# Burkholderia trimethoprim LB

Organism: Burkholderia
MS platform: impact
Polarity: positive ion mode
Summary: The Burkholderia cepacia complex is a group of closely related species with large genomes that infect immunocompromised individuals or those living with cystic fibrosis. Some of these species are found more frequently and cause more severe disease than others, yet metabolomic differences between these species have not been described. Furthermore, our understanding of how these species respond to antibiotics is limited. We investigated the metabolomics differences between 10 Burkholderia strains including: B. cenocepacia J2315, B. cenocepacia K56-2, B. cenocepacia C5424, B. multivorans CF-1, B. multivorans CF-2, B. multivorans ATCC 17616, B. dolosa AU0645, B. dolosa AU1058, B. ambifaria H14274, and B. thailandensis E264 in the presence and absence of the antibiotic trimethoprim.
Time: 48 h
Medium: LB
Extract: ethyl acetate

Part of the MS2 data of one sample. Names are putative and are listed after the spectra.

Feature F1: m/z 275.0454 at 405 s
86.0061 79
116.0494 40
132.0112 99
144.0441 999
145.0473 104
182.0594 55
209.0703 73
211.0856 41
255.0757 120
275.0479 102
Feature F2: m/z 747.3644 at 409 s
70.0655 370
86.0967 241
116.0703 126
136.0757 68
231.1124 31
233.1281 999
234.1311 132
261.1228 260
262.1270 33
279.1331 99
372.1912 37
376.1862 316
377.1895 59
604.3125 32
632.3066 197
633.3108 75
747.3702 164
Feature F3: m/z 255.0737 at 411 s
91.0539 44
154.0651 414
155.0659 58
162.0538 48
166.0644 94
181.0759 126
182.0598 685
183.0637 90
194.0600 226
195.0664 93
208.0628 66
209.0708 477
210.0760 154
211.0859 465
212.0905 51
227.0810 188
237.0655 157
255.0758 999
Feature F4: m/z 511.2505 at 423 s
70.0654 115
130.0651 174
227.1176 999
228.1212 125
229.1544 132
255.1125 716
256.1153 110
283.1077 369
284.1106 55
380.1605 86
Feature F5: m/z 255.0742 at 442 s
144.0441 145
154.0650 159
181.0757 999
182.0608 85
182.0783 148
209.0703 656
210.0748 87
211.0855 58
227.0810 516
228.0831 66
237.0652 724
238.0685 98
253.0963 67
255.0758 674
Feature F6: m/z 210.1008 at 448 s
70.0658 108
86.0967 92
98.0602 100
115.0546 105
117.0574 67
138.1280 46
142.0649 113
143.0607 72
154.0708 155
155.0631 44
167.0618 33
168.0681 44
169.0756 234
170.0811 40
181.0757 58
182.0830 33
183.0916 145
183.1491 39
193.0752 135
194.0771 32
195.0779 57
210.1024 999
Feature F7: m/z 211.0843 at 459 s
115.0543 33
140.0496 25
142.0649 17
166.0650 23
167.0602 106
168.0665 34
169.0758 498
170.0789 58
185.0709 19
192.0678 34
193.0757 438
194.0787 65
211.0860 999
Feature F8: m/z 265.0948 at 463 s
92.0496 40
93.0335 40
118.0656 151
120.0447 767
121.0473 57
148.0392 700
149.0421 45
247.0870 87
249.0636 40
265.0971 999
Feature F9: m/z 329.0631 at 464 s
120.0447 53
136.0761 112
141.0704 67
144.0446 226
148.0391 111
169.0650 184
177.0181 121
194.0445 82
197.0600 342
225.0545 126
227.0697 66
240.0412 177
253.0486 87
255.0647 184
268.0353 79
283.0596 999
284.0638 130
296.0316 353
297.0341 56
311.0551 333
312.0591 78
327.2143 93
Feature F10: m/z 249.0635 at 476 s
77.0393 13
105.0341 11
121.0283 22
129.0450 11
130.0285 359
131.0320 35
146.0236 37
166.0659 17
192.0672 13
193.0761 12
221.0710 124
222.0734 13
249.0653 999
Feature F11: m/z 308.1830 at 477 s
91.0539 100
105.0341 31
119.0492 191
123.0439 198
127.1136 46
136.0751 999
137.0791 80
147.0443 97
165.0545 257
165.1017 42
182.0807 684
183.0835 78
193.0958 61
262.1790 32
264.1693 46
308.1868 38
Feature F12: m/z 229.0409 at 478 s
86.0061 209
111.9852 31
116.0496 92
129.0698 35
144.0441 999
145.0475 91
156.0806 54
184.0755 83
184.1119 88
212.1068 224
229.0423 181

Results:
F1 (275.0454): Likely formula C13H10N2O3S ([M+H]+, ion C13H11N2O3S+).
Chance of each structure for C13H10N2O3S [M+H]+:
Indolokine A4, O=C(C1=NC(C(=O)O)CS1)c1c[nH]c2ccccc12 (49%)
something else (51%)
Fragment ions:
86.0061 C3H4NS+ (C10H7NO3 lost)
116.0494 C8H6N+ (C5H5NO3S lost)
132.0112 C4H6NO2S+ (C9H5NO lost)
144.0441 C9H6NO+ (C4H5NO2S lost)
182.0594 C12H8NO+ (CH3NO2S lost)
209.0703 C13H9N2O+ (H2O2S lost)
211.0856 C13H11N2O+ (O2S lost)
275.0479 C13H11N2O3S+ precursor
F2 (747.3644): Likely formula C39H50N6O9 ([M+H]+, ion C39H51N6O9+). Likely class: Polypeptides.
Chance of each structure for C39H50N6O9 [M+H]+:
CC(C)CC(NC(=O)C(Cc1ccccc1)NC(=O)C1CCC(=O)N1)C(=O)N1CCCC1C(=O)NC(Cc1ccc(O)cc1)C(=O)N1CCCC1C(=O)O (in silico) (16%)
something else (84%)
Fragment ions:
70.0655 C4H8N+
86.0967 C5H12N+
116.0703 C5H10NO2+
136.0757 C8H10NO+
233.1281 C13H17N2O2+
261.1228 C14H17N2O3+
279.1331 C14H19N2O4+
376.1862 C19H26N3O5+
632.3066 C34H42N5O7+ (C5H9NO2 lost)
747.3702 C39H51N6O9+ precursor
F3 (255.0737): Likely formula C14H10N2O3 ([M+H]+, ion C14H11N2O3+).
Chance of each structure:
Nc1ccc(-c2ccc(N)c(C(=O)O)c2)cc1C(=O)O as [M+H-H2O]+ (9%)
1-amino-9-oxo-10H-acridine-3-carboxylic acid, Nc1cc(C(=O)O)cc2[nH]c3ccccc3c(=O)c12 as [M+H]+ (7%)
5-amino-2-(2-carboxyanilino)benzoic acid, Nc1ccc(Nc2ccccc2C(=O)O)c(C(=O)O)c1 as [M+H-H2O]+ (6%)
O=C(O)c1ccc2c(c1)NC(=O)c1ccccc1N2 as [M+H]+ (3%)
5-amino-2-(4-amino-2-carboxyphenyl)benzoic acid, Nc1ccc(-c2ccc(N)cc2C(=O)O)c(C(=O)O)c1 as [M+H-H2O]+ (3%)
something else (72%)
Fragment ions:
91.0539 C7H7+ (C7H4N2O3 lost)
154.0651 C11H8N+ (C3H3NO3 lost)
166.0644 C12H8N+ (C2H3NO3 lost)
181.0759 C12H9N2+ (C2H2O3 lost)
182.0598 C12H8NO+ (C2H3NO2 lost)
194.0600 C13H8NO+ (CH3NO2 lost)
209.0708 C13H9N2O+ (CH2O2 lost)
211.0859 C13H11N2O+ (CO2 lost)
227.0810 C13H11N2O2+ (CO lost)
237.0655 C14H9N2O2+ (H2O lost)
255.0758 C14H11N2O3+ precursor
F4 (511.2505): Likely formula C27H34N4O6 ([M+H]+, ion C27H35N4O6+).
Fragment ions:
70.0654 C4H8N+
130.0651 C9H8N+
227.1176 C14H15N2O+
229.1544 C11H21N2O3+
255.1125 C15H15N2O2+
283.1077 C16H15N2O3+
380.1605 C21H22N3O4+ (C6H13NO2 lost)
F5 (255.0742): Likely formula C14H10N2O3 ([M+H]+, ion C14H11N2O3+).
Chance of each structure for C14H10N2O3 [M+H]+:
9H-Pyrido(3,4-b)indole-3-carboxylic acid, 1-acetyl-, CC(=O)c1nc(C(=O)O)cc2c1[nH]c1ccccc12 (15%)
O=C(O)c1cc2c([nH]c3ccccc32)c(C=CO)n1 (in silico) (10%)
something else (75%)
Fragment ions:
144.0441 C9H6NO+ (C5H5NO2 lost)
154.0650 C11H8N+ (C3H3NO3 lost)
181.0757 C12H9N2+ (C2H2O3 lost)
182.0608 C12H8NO+ (C2H3NO2 lost)
209.0703 C13H9N2O+ (CH2O2 lost)
211.0855 C13H11N2O+ (CO2 lost)
227.0810 C13H11N2O2+ (CO lost)
237.0652 C14H9N2O2+ (H2O lost)
255.0758 C14H11N2O3+ precursor
F6 (210.1008): Ion formula C13H12N3+; adduct and structure open.
Fragment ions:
115.0546 C9H7+ (C4H5N3 lost)
117.0574 C8H7N+•
142.0649 C10H8N+ (C3H4N2 lost)
143.0607 C9H7N2+ (C4H5N lost)
168.0681 C11H8N2+•
169.0756 C11H9N2+ (C2H3N lost)
181.0757 C12H9N2+ (CH3N lost)
182.0830 C12H10N2+•
183.0916 C12H11N2+ (HCN lost)
193.0752 C13H9N2+ (NH3 lost)
195.0779 C12H9N3+•
210.1024 C13H12N3+ precursor
F7 (211.0843): Best structure, with high confidence: 1-acetyl beta carboline, CC(=O)c1nccc2c1[nH]c1ccccc12 (C13H10N2O, [M+H]+). Likely class: Harmala alkaloids.
Chance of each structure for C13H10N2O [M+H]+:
1-acetyl beta carboline, CC(=O)c1nccc2c1[nH]c1ccccc12 (94%)
something else (6%)
Fragment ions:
115.0543 C9H7+ (C4H4N2O lost)
140.0496 C10H6N+ (C3H5NO lost)
166.0650 C12H8N+ (CH3NO lost)
167.0602 C11H7N2+ (C2H4O lost)
169.0758 C11H9N2+ (C2H2O lost)
193.0757 C13H9N2+ (H2O lost)
211.0860 C13H11N2O+ precursor
F8 (265.0948): Likely formula C16H12N2O2 ([M+H]+, ion C16H13N2O2+).
Chance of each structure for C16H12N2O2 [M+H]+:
O=C1Nc2ccccc2C(=O)N2c3ccccc3CC12 (45%)
2-hydroxy-2-(1H-indol-3-yl)-1H-indol-3-one, O=C1c2ccccc2NC1(O)c1c[nH]c2ccccc12 (4%)
something else (51%)
Fragment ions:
92.0496 C6H6N+ (C10H7NO2 lost)
93.0335 C6H5O+ (C10H8N2O lost)
118.0656 C8H8N+ (C8H5NO2 lost)
120.0447 C7H6NO+ (C9H7NO lost)
148.0392 C8H6NO2+ (C8H7N lost)
247.0870 C16H11N2O+ (H2O lost)
265.0971 C16H13N2O2+ precursor
F9 (329.0631): Likely formula C17H12O7 ([M+H]+, ion C17H13O7+).
Fragment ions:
141.0704 C11H9+ (C6H4O7 lost)
169.0650 C12H9O+ (C5H4O6 lost)
177.0181 C9H5O4+ (C8H8O3 lost)
197.0600 C13H9O2+ (C4H4O5 lost)
225.0545 C14H9O3+ (C3H4O4 lost)
227.0697 C14H11O3+ (C3H2O4 lost)
240.0412 C14H8O4+•
253.0486 C15H9O4+ (C2H4O3 lost)
255.0647 C15H11O4+ (C2H2O3 lost)
283.0596 C16H11O5+ (CH2O2 lost)
311.0551 C17H11O6+ (H2O lost)
F10 (249.0635): C15H8N2O2, seen as [M+H]+. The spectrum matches Tryptanthrin, O=C1c2ccccc2-n2c1nc1ccccc1c2=O (MSI level 2). (Diazanaphthalenes).
Fragment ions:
121.0283 C7H5O2+ (C8H4N2 lost)
166.0659 C12H8N+ (C3HNO2 lost)
193.0761 C13H9N2+ (C2O2 lost)
221.0710 C14H9N2O+ (CO lost)
249.0653 C15H9N2O2+ precursor
F11 (308.1830): Neutral formula C17H25NO4 ([M+H]+); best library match Tyr-C8:0, SMILES CCCCCCCC(=O)NC(Cc1ccc(O)cc1)C(=O)O. Belongs to Organic acids and derivatives > Carboxylic acids and derivatives.
Fragment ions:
91.0539 C7H7+ benzyl/tropylium
119.0492 C8H7O+ (C9H19NO3 lost)
123.0439 C7H7O2+ (C10H19NO2 lost)
136.0751 C8H10NO+ tyrosine immonium
147.0443 C9H7O2+ (C8H19NO2 lost)
165.0545 C9H9O3+ (C8H17NO lost)
182.0807 C9H12NO3+ (C8H14O lost)
262.1790 C16H24NO2+ (CH2O2 lost)
308.1868 C17H26NO4+ precursor
F12 (229.0409): Likely formula C12H8N2OS ([M+H]+, ion C12H9N2OS+). Likely class: Indoles and derivatives.
Chance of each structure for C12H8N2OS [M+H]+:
Indothiazinone, O=C(c1nccs1)c1c[nH]c2ccccc12 (30%)
O=C(c1cncs1)c1c[nH]c2ccccc12 (in silico) (6%)
something else (64%)
Fragment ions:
86.0061 C3H4NS+ (C9H5NO lost)
116.0496 C8H6N+ (C4H3NOS lost)
144.0441 C9H6NO+ (C3H3NS lost)
229.0423 C12H9N2OS+ precursor
